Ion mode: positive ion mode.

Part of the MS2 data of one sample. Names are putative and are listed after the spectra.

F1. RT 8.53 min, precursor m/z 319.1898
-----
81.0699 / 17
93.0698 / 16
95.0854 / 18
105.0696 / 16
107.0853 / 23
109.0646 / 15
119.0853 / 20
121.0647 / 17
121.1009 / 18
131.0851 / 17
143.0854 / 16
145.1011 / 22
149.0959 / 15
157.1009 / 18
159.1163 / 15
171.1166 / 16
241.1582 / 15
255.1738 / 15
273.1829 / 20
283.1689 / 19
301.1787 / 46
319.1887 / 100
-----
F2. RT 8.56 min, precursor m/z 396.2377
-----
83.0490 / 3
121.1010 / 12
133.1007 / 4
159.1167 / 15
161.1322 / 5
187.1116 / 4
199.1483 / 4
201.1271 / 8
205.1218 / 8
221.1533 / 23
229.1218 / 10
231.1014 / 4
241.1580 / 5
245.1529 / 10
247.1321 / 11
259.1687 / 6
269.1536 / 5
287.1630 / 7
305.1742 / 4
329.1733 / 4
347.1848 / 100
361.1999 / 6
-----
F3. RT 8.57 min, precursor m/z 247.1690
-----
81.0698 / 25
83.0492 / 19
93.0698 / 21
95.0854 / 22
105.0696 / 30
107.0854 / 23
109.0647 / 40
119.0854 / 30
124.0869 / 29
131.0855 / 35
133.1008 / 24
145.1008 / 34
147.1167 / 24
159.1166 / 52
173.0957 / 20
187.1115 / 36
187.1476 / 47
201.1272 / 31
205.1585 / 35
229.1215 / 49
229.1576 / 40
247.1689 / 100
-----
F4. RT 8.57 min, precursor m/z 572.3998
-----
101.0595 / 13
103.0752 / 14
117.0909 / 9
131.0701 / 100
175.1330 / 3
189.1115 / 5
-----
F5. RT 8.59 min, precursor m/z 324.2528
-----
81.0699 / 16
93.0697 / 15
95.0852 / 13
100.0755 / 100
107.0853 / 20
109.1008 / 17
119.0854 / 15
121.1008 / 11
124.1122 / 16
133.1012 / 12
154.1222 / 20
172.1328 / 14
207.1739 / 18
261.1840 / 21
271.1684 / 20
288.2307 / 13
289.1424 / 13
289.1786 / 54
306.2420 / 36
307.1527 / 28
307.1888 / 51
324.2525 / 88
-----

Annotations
F1 (319.1898): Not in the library, but it fragments like parthenolide (C=C1C(=O)OC2C1CCC(C)=CCCC1(C)OC21) offset by +70.0419 = +C4H6O. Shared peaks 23, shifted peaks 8. Formula C19H26O4, [M+H]+. The link is tentative.
Assigned peaks: m/z 81.0699 C6H9+ | m/z 93.0698 C7H9+ | m/z 95.0854 C7H11+ | m/z 105.0696 C8H9+ | m/z 107.0853 C8H11+ | m/z 109.0646 C7H9O+ | m/z 119.0853 C9H11+ | m/z 121.0647 C8H9O+ | m/z 121.1009 C9H13+ | m/z 131.0851 C10H11+ | m/z 143.0854 C11H11+ | m/z 145.1011 C11H13+ | m/z 149.0959 C10H13O+ | m/z 157.1009 C12H13+ | m/z 159.1163 C12H15+ | m/z 171.1166 C13H15+ | m/z 241.1582 C17H21O+ loss of C2H6O3 | m/z 255.1738 C18H23O+ loss of CH2O2 + H2O | m/z 283.1689 C19H23O2+ loss of 2 H2O | m/z 301.1787 C19H25O3+ loss of H2O | m/z 319.1887 C19H27O4+ precursor
F2 (396.2377): C21H34NO6+; most likely C21H30O6 as [M+NH4]+. No structure assigned.
Assigned peaks: m/z 121.1010 C9H13+ | m/z 159.1167 C12H15+ | m/z 161.1322 C12H17+ | m/z 201.1271 C14H17O+ | m/z 205.1218 C13H17O2+ | m/z 221.1533 C14H21O2+ | m/z 245.1529 C16H21O2+ | m/z 247.1321 C15H19O3+ | m/z 259.1687 C17H23O2+ | m/z 269.1536 C18H21O2+ | m/z 287.1630 C18H23O3+ | m/z 329.1733 C20H25O4+ loss of CH9NO2 | m/z 347.1848 C20H27O5+ loss of CH7NO | m/z 361.1999 C21H29O5+ loss of H2O + NH3
F3 (247.1690): Ion formula C16H23O2+; adduct and structure open.
Assigned peaks: m/z 81.0698 C6H9+ | m/z 83.0492 C5H7O+ | m/z 93.0698 C7H9+ | m/z 95.0854 C7H11+ | m/z 105.0696 C8H9+ | m/z 107.0854 C8H11+ | m/z 109.0647 C7H9O+ | m/z 119.0854 C9H11+ | m/z 131.0855 C10H11+ | m/z 133.1008 C10H13+ | m/z 145.1008 C11H13+ | m/z 147.1167 C11H15+ | m/z 159.1166 C12H15+ loss of C4H8O2 | m/z 173.0957 C12H13O+ loss of C4H10O | m/z 187.1115 C13H15O+ loss of C3H8O | m/z 187.1476 C14H19+ loss of C2H4O2 | m/z 201.1272 C14H17O+ loss of C2H6O | m/z 205.1585 C14H21O+ loss of C2H2O | m/z 229.1576 C16H21O+ loss of H2O | m/z 247.1689 C16H23O2+ precursor
F4 (572.3998): C27H58NO11+; most likely C27H54O11 as [M+NH4]+. No structure assigned. Class: Organooxygen compounds.
Assigned peaks: m/z 101.0595 C5H9O2+ | m/z 103.0752 C5H11O2+ | m/z 117.0909 C6H13O2+ | m/z 131.0701 C6H11O3+ | m/z 189.1115 C9H17O4+
Chance of each structure for C27H54O11 [M+NH4]+: CC(O)COC(C)COC(C)COC(C)COC(C)COC(C)COC(C)COC(C)COC(C)C(=O)O (in silico) (0.21) | CC(O)COC(C)COC(C)COC(C)C(=O)OC(C)COC(C)COC(C)COC(C)COC(C)CO (0.06) | CC(O)COC(C)COC(C)COC(C)COC(C)COC(C)COC(C)COC(C)COCCC(=O)O (0.04) | not listed (0.69)
F5 (324.2528): Ion formula C19H34NO3+; adduct and structure open.
Assigned peaks: m/z 81.0699 C6H9+ | m/z 93.0697 C7H9+ | m/z 95.0852 C7H11+ | m/z 100.0755 C5H10NO+ | m/z 107.0853 C8H11+ | m/z 109.1008 C8H13+ | m/z 119.0854 C9H11+ | m/z 121.1008 C9H13+ | m/z 124.1122 C8H14N+ | m/z 133.1012 C10H13+ | m/z 154.1222 C9H16NO+ | m/z 172.1328 C9H18NO2+ | m/z 207.1739 C14H23O+ | m/z 261.1840 C17H25O2+ loss of C2H9NO | m/z 288.2307 C19H30NO+ loss of 2 H2O | m/z 306.2420 C19H32NO2+ loss of H2O | m/z 324.2525 C19H34NO3+ precursor
